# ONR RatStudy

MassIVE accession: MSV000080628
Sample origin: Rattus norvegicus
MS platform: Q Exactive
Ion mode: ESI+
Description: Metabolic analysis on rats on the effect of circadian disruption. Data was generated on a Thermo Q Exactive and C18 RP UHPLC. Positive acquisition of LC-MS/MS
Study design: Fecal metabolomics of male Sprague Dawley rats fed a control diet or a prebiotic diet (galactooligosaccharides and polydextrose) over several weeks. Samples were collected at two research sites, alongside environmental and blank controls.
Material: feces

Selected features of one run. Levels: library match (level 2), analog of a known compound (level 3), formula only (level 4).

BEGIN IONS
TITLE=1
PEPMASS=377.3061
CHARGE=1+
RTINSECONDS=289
359.2950 50 C24H39O2+ loss of H2O
342.2876 27
341.2841 100 C24H37O+ loss of 2 H2O
323.2729 24 C24H35+ loss of 3 H2O
255.2106 18
241.1950 20
227.1797 22
213.1639 26
161.1326 24 C12H17+
159.1169 26 C12H15+
147.1167 26 C11H15+
145.1012 18 C11H13+
135.1167 20 C10H15+
109.1012 36 C8H13+
107.0855 23 C8H11+
95.0855 45 C7H11+
85.0649 74 C5H9O+
81.0701 26 C6H9+
END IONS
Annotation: The ion is C24H41O3+. Likely class: Steroids and steroid derivatives.

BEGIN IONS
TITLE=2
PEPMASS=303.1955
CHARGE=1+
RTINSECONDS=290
303.1949 100 C19H27O3+ (precursor)
285.1842 5 C19H25O2+ loss of H2O
258.1937 7
257.1899 29 C18H25O+ loss of CH2O2
239.1789 6 C18H23+ loss of CH2O2 + H2O
212.2374 6
177.0912 7 C11H13O2+
163.1117 5 C11H15O+
149.0961 9 C10H13O+
147.1169 6 C11H15+
139.1117 10 C9H15O+
137.0960 23 C9H13O+
133.1011 7 C10H13+
121.1011 23 C9H13+
109.1012 7 C8H13+
95.0856 9 C7H11+
91.0543 11 C7H7+
81.0700 7 C6H9+
END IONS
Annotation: The ion is C19H27O3+. Likely class: Prenol lipids.

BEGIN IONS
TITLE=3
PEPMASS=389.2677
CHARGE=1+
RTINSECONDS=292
389.2686 100 C24H37O4+ (precursor)
371.2574 90 C24H35O3+ loss of H2O
355.2633 28
354.2517 29
353.2474 95 C24H33O2+ loss of 2 H2O
335.2372 34 C24H31O+ loss of 3 H2O
325.2521 89 C23H33O+ loss of CH2O2 + H2O
290.2111 27
161.1325 27 C12H17+
149.0961 85 C10H13O+
147.1166 65 C11H15+
145.1013 27 C11H13+
133.1012 25 C10H13+
121.1015 27 C9H13+
109.1012 27 C8H13+
107.0856 39 C8H11+
95.0855 40 C7H11+
81.0700 30 C6H9+
END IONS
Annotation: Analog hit: Deoxycholic acid | CC(CCC(=O)O)C1CCC2C3CCC4CC(O)CCC4(C)C3CC(O)C12C | [M+H-H2O]+ | delta +13.9793 | +O -H2. That gives C24H37O4+. Treat the relationship as a lead only.

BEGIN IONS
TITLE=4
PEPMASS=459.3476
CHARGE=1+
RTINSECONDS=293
459.3492 11 C29H47O4+ (precursor)
442.3403 11
441.3376 31 C29H45O3+ loss of H2O
423.3276 8 C29H43O2+ loss of 2 H2O
165.0910 17 C10H13O2+
159.1168 11 C12H15+
150.0994 10
149.0961 100 C10H13O+
145.1011 8 C11H13+
135.1167 8 C10H15+
123.1168 9 C9H15+
121.1011 10 C9H13+
119.0855 30 C9H11+
109.1012 15 C8H13+
107.0856 11 C8H11+
95.0855 14 C7H11+
93.0699 8 C7H9+
81.0700 14 C6H9+
END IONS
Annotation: Tentative composition C29H47O4+.

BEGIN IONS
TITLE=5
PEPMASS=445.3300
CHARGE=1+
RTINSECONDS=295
445.3343 35 C28H45O4+ (precursor)
427.3251 6
409.3119 5 C28H41O2+ loss of 2 H2O
277.1791 8 C17H25O3+
189.1271 5 C13H17O+
150.0995 11
149.0961 100 C10H13O+
133.1009 4 C10H13+
123.1166 4 C9H15+
121.1012 9 C9H13+
109.1012 9 C8H13+
107.0855 8 C8H11+
95.0855 13 C7H11+
93.0699 7 C7H9+
83.0856 5 C6H11+
81.0700 11 C6H9+
75.0266 8
69.0702 7 C5H9+
END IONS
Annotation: The ion is C28H45O4+.

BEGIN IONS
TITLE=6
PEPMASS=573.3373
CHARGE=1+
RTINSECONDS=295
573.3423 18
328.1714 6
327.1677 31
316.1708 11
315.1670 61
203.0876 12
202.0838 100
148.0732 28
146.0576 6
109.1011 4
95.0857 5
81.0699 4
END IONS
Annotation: Unassigned.

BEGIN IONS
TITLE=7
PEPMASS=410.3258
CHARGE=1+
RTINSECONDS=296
358.2822 30
357.2788 100 C24H37O2+ loss of 2 H2O + NH3
339.2683 12 C24H35O+ loss of H9NO3
321.2571 6 C24H33+ loss of H11NO4
247.1690 6
243.2105 5
221.1536 7 C14H21O2+
215.1796 9 C16H23+
195.1378 6 C12H19O2+
175.1480 6 C13H19+
161.1325 7 C12H17+
149.1324 6 C11H17+
147.1167 6 C11H15+
135.1167 8 C10H15+
121.1011 6 C9H13+
109.1011 6 C8H13+
95.0855 6 C7H11+
81.0700 8 C6H9+
END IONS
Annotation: C24H40O4, seen as [M+NH4]+. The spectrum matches Deoxycholic acid, CC(CCC(=O)O)C1CCC2C3CCC4CC(O)CCC4(C)C3CC(O)C12C (MSI level 2). Alternative with the same formula: ChenoDeoxyCholic acid (CC(CCC(=O)O)C1CCC2C3C(O)CC4CC(O)CCC4(C)C3CCC12C).

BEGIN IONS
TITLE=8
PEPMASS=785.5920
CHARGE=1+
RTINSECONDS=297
358.2821 21
357.2789 100 C24H37O2+
339.2683 13 C24H35O+
321.2573 6 C24H33+
247.1691 5 C16H23O2+
243.2106 5 C18H27+
221.1537 5 C14H21O2+
215.1796 9 C16H23+
195.1378 6 C12H19O2+
189.1637 4 C14H21+
175.1481 5 C13H19+
161.1325 5 C12H17+
149.1325 5 C11H17+
147.1167 4 C11H15+
135.1167 7 C10H15+
121.1011 4 C9H13+
95.0855 4 C7H11+
81.0691 5 C6H9+
END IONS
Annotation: The ion is C48H81O8+. Likely class: Steroids and steroid derivatives.
Chance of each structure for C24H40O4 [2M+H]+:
0.30 Deoxycholic acid, CC(CCC(=O)O)C1CCC2C3CCC4CC(O)CCC4(C)C3CC(O)C12C
0.13 ChenoDeoxyCholic acid, CC(CCC(=O)O)C1CCC2C3C(O)CC4CC(O)CCC4(C)C3CCC12C
0.05 Hyodeoxycholic acid, CC(CCC(=O)O)C1CCC2C3CC(O)C4CC(O)CCC4(C)C3CCC12C
0.04 CC(CCC(=O)O)C1CCC2C3CCC4CC(O)CCC4(C)C3C(O)CC12C
0.03 1beta,3alpha-Dihydroxy-5beta-cholan-24-oic Acid, CC(CCC(=O)O)C1CCC2C3CCC4CC(O)CC(O)C4(C)C3CCC12C
0.45 other

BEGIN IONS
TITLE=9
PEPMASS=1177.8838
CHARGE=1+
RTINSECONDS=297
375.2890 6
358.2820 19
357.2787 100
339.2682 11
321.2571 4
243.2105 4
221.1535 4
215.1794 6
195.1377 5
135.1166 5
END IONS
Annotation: Not annotated.

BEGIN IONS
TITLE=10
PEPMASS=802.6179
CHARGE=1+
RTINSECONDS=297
413.2661 11 C26H37O4+
410.3253 6 C24H44NO4+
409.3141 5 C21H45O7+
408.3108 4 C24H42NO4+
375.2888 7 C24H39O3+
374.2769 5
373.2737 4 C24H37O3+
358.2821 23
357.2788 100 C24H37O2+
356.2664 8
355.2633 8 C24H35O2+
339.2681 12 C24H35O+
321.2571 4 C24H33+
221.1537 4 C14H21O2+
215.1795 6 C16H23+
195.1377 4 C12H19O2+
END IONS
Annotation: The ion is C48H84NO8+. This ion alone may not settle the call.

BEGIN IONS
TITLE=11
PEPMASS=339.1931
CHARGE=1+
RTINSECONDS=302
339.1930 19 C20H28NaO3+ (precursor)
322.1855 25
321.1821 100 C20H26NaO2+ loss of H2O
253.1949 4 C19H25+ loss of CH3NaO3
END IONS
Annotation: Likely formula C20H28O3 ([M+Na]+, ion C20H28NaO3+).
Chance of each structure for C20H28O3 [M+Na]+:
0.47 CC(C)(O)c1ccc2c(c1)CCC1C(C)(C(=O)O)CCCC21C
0.10 CC(C)c1ccc2c(c1)C(O)CC1C(C)(C(=O)O)CCCC21C
0.43 other

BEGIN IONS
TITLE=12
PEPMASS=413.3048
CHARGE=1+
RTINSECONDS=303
413.3052 100 C27H41O3+ (precursor)
395.2932 35 C27H39O2+ loss of H2O
255.2103 34 C19H27+
215.1797 29 C16H23+
201.1633 24 C15H21+
161.1326 34 C12H17+
159.1168 30 C12H15+
147.1168 31 C11H15+
145.1010 25 C11H13+
135.1168 29 C10H15+
133.1012 26 C10H13+
121.1011 33 C9H13+
113.0961 23
109.1011 38 C8H13+
107.0855 37 C8H11+
95.0855 46 C7H11+
83.0856 24
81.0700 41
END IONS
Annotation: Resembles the [M+H-2H2O]+ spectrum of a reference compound (CC(CCC(O)C(C)C(=O)O)C1CCC2C3C(O)CC4CC(O)CCC4(C)C3CCC12C, m/z 415.3207); the precursor differs by -H2. That gives C27H41O3+. The scaffold is a hypothesis.

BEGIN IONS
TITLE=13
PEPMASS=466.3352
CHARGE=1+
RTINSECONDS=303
448.3237 14 C27H46NO2S+ loss of H2O
431.3173 29
430.3137 82 C27H44NOS+ loss of 2 H2O
413.3060 11
339.2681 15 C24H35O+
321.2572 10 C24H33+
215.1794 12 C16H23+
201.1637 6 C15H21+
174.0947 11 C8H16NOS+
161.1324 8 C12H17+
147.1168 8 C11H15+
135.1167 9 C10H15+
121.1012 7 C9H13+
107.0854 8 C8H11+
95.0855 8 C7H11+
92.0528 32 C3H10NS+
81.0700 7 C6H9+
75.0265 100 C3H7S+
END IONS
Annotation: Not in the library, but it fragments like Met-HDCA (CSCCC(NC(=O)CCC(C)C1CCC2C3CC(O)C4CC(O)CCC4(C)C3CCC12C)C(=O)O) offset by -58.0055 = -C2H2O2. Likely C27H47NO3S, observed as [M+H]+. Treat the relationship as a lead only.

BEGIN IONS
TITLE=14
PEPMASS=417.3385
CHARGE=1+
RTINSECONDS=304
417.3366 72 C27H45O3+ (precursor)
400.3296 35
399.3261 100 C27H43O2+ loss of H2O
381.3157 21 C27H41O+ loss of 2 H2O
201.1273 29 C14H17O+
175.1117 29 C12H15O+
161.1326 18 C12H17+
149.1325 19 C11H17+
149.0962 22 C10H13O+
147.1167 17 C11H15+
145.0607 18
135.1167 23 C10H15+
121.1011 17 C9H13+
119.0855 16 C9H11+
109.1012 27 C8H13+
95.0855 36 C7H11+
81.0700 37 C6H9+
69.0702 19 C5H9+
END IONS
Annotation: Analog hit: cholestan-6-oxo-3,5-diol (LMST01010126) | CC(C)CCCC(C)C1CCC2C3CC(=O)C4(O)CC(O)CCC4(C)C3CCC12C | [M+H-H2O]+ | delta +15.9949 | +O. Ion formula C27H45O3+. The formula is firmer than the structure.

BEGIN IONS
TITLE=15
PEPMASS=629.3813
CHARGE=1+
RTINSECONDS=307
316.1986 20
315.1951 100 C20H27O3+
269.1894 5 C19H25O+
188.1149 5
187.1117 47 C13H15O+
END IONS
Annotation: The ion is C40H53O6+.

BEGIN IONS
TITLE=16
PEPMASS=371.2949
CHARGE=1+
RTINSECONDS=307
371.2955 100 C25H39O2+ (precursor)
235.1693 66 C15H23O2+
215.1796 22 C16H23+
175.1482 30 C13H19+
161.1326 38 C12H17+
149.1326 31 C11H17+
149.0962 31 C10H13O+
147.1168 33 C11H15+
135.1168 42 C10H15+
133.1012 25 C10H13+
121.1012 33 C9H13+
119.0856 26 C9H11+
109.1012 35 C8H13+
107.0856 33 C8H11+
105.0699 18 C8H9+
95.0856 46 C7H11+
93.0699 21 C7H9+
81.0701 54 C6H9+
END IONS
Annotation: The ion is C25H39O2+. Likely class: Steroids and steroid derivatives.

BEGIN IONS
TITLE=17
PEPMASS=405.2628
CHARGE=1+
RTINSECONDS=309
203.1793 42 C15H23+
177.0911 47 C11H13O2+
165.0912 68 C10H13O2+
151.0754 37 C9H11O2+
149.0960 62 C10H13O+
147.1170 43 C11H15+
139.0754 45 C8H11O2+
133.1013 41 C10H13+
123.1168 46 C9H15+
121.1011 43 C9H13+
109.1012 78 C8H13+
107.0855 53 C8H11+
95.0855 100 C7H11+
93.0700 40 C7H9+
89.0597 74
81.0701 78 C6H9+
69.0702 48 C5H9+
57.0704 36 C4H9+
END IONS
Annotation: Tentative composition C24H37O5+. This ion alone may not settle the call.

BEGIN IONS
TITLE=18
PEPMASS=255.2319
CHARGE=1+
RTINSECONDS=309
237.2214 41 C16H29O+ loss of H2O
219.2109 87 C16H27+ loss of 2 H2O
163.1482 44
149.1325 58
135.1167 74 C10H15+
121.1012 59 C9H13+
109.1012 39 C8H13+
107.0855 45 C8H11+
97.1012 77 C7H13+
97.0648 40 C6H9O+
95.0855 66 C7H11+
85.1013 46 C6H13+
83.0857 100 C6H11+
81.0701 73 C6H9+
71.0858 82 C5H11+
69.0702 97 C5H9+
57.0704 100 C4H9+
55.0547 39 C4H7+
END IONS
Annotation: The ion is C16H31O2+.

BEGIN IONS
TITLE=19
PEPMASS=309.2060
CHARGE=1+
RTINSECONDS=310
292.2271 41
292.1978 25
291.1957 100 C18H27O3+ loss of H2O
245.1903 22 C17H25O+ loss of CH2O2 + H2O
193.1222 43 C12H17O2+
171.1016 27 C9H15O3+
165.0911 72 C10H13O2+
109.1012 36 C8H13+
107.0856 37 C8H11+
95.0856 39 C7H11+
93.0699 30 C7H9+
83.0857 52 C6H11+
81.0701 57 C6H9+
79.0545 21 C6H7+
71.0858 22 C5H11+
69.0702 38 C5H9+
67.0546 53 C5H7+
55.0547 31 C4H7+
END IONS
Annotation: Likely formula C18H28O4 ([M+H]+, ion C18H29O4+).

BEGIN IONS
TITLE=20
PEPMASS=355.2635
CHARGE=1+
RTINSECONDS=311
355.2633 100 C24H35O2+ (precursor)
255.2106 8 C19H27+
241.1950 9 C18H25+
227.1794 8 C17H23+
213.1636 10 C16H21+
199.1482 10 C15H19+
159.1169 22 C12H15+
147.1168 9 C11H15+
145.1013 10 C11H13+
133.1011 12 C10H13+
121.1011 10 C9H13+
119.0856 11 C9H11+
109.1011 10 C8H13+
107.0855 12 C8H11+
105.0699 12 C8H9+
95.0855 12 C7H11+
93.0699 10 C7H9+
81.0700 15 C6H9+
END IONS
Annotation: The ion is C24H35O2+. Likely class: Steroids and steroid derivatives. May be an in-source fragment.

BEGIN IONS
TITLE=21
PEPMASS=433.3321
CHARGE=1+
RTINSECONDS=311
415.3236 25
398.3139 34
397.3106 100 C27H41O2+ loss of 2 H2O
387.3257 39 C26H43O2+ loss of CH2O2
379.2998 26 C27H39O+ loss of 3 H2O
161.1325 17 C12H17+
159.1168 23 C12H15+
147.1168 23 C11H15+
145.1012 19 C11H13+
135.1167 16 C10H15+
133.1011 18 C10H13+
121.1011 17 C9H13+
119.0855 26 C9H11+
109.1012 30 C8H13+
107.0855 23 C8H11+
97.1012 18 C7H13+
95.0855 34 C7H11+
81.0700 30 C6H9+
END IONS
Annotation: The ion is C27H45O4+. Likely class: Steroids and steroid derivatives.

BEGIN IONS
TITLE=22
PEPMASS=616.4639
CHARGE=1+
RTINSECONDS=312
447.3481 5
273.2423 5 C16H33O3+
229.2166 9 C14H29O2+
177.1122 16 C8H17O4+
140.0683 5
133.0859 49 C6H13O3+
117.0909 9 C6H13O2+
89.0598 100 C4H9O2+
87.0441 8 C4H7O2+
85.1013 25 C6H13+
73.0650 7 C4H9O+
71.0858 21 C5H11+
57.0704 17 C4H9+
END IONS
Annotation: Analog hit: Polidocanol | CCCCCCCCCCCCOCCOCCOCCOCCOCCOCCOCCOCCOCCO | [M+NH4]+ | delta +15.9949 | +O. So [M+NH4]+ of C30H62O11. Most simply an extra oxygen (hydroxylated or oxidized form), position undetermined. The link is tentative.

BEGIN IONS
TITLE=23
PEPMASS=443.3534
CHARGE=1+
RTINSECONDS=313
426.3465 7
425.3424 21 C29H45O2+ loss of H2O
205.1222 5 C13H17O2+
165.0910 41 C10H13O2+
150.0995 14
149.0961 100 C10H13O+
137.1324 5 C10H17+
135.1167 5 C10H15+
123.1168 12 C9H15+
121.1011 6 C9H13+
111.1169 6 C8H15+
109.1012 14 C8H13+
107.0855 6 C8H11+
97.1013 6 C7H13+
95.0855 17 C7H11+
83.0857 8 C6H11+
81.0700 16 C6H9+
69.0702 12 C5H9+
END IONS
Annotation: The ion is C29H47O3+. Likely class: Steroids and steroid derivatives.

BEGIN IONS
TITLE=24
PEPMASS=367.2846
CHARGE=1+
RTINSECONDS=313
350.2763 32
349.2736 100 C22H37O3+ loss of H2O
332.2673 15
331.2628 47 C22H35O2+ loss of 2 H2O
303.2671 14 C21H35O+ loss of CH2O2 + H2O
293.2104 13 C18H29O3+ loss of C4H10O
179.1430 30 C12H19O+
133.1011 14 C10H13+
123.1169 13 C9H15+
119.0855 13 C9H11+
109.1012 18 C8H13+
107.0854 14 C8H11+
99.0803 16 C6H11O+
95.0855 27 C7H11+
81.0700 21 C6H9+
71.0858 18 C5H11+
69.0701 14 C5H9+
67.0547 13 C5H7+
END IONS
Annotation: Likely formula C22H38O4 ([M+H]+, ion C22H39O4+).

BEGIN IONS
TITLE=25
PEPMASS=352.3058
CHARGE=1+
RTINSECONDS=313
336.2822 10
335.2792 43 C18H39O5+ loss of NH3
229.2160 5
195.1226 33 C8H19O5+
177.1122 10
151.0966 5 C6H15O4+
133.0859 38
107.0703 7 C4H11O3+
89.0598 100
85.1013 25 C6H13+
83.0856 4 C6H11+
71.0858 24 C5H11+
57.0704 21 C4H9+
END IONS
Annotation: Likely formula C18H38O5 ([M+NH4]+, ion C18H42NO5+). Likely class: Organooxygen compounds.
Chance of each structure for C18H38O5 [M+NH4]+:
0.37 2-[2-[2-(2-decoxyethoxy)ethoxy]ethoxy]ethanol, CCCCCCCCCCOCCOCCOCCOCCO
0.05 2-[2-[2-[2-(8-methylnonoxy)ethoxy]ethoxy]ethoxy]ethanol, CC(C)CCCCCCCOCCOCCOCCOCCO
0.58 other

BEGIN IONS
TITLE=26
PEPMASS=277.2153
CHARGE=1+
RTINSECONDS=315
277.2159 100 C18H29O2+ (precursor)
235.1692 32 C15H23O2+ loss of C3H6
179.1431 37 C12H19O+ loss of C6H10O
151.1119 19 C10H15O+
149.1326 24 C11H17+
135.1168 47 C10H15+
133.1012 20 C10H13+
121.1012 52 C9H13+
109.1012 19 C8H13+
107.0855 46 C8H11+
99.0805 20 C6H11O+
95.0855 43 C7H11+
93.0699 70 C7H9+
81.0700 46 C6H9+
79.0544 34 C6H7+
71.0858 26 C5H11+
69.0703 20 C5H9+
67.0546 27 C5H7+
END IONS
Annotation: The ion is C18H29O2+. May be an in-source fragment.

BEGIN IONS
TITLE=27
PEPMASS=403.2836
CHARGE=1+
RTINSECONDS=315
403.2857 7 C25H39O4+ (precursor)
205.1223 13 C13H17O2+
192.1100 9
191.1066 72 C12H15O2+
177.0911 12 C11H13O2+
165.0910 6 C10H13O2+
152.0788 10
151.0754 100 C9H11O2+
109.1013 7 C8H13+
95.0855 11 C7H11+
81.0701 10 C6H9+
69.0702 4 C5H9+
END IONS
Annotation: The ion is C25H39O4+. Likely class: Prenol lipids.

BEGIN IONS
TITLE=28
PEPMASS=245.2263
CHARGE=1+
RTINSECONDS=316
245.2261 100 C18H29+ (precursor)
189.1638 14 C14H21+ loss of C4H8
175.1480 18 C13H19+ loss of C5H10
163.1479 13 C12H19+ loss of C6H10
161.1324 25 C12H17+ loss of C6H12
149.1325 14 C11H17+ loss of C7H12
147.1167 23 C11H15+ loss of C7H14
135.1169 13 C10H15+
133.1012 28 C10H13+
123.1166 10 C9H15+
121.1012 21 C9H13+
119.0855 17 C9H11+
109.1012 17 C8H13+
107.0855 14 C8H11+
105.0699 13 C8H9+
95.0855 24 C7H11+
93.0700 12 C7H9+
81.0701 23 C6H9+
END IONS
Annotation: The ion is C18H29+.

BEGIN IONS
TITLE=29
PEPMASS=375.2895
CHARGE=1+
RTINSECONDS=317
358.2821 6
357.2788 20 C24H37O2+ loss of H2O
335.1664 4
151.0753 6 C9H11O2+
150.0995 10
149.0961 100 C10H13O+
121.1010 5 C9H13+
109.1012 5 C8H13+
95.0855 5 C7H11+
81.0701 4 C6H9+
END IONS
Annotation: Tentative composition C24H39O3+.
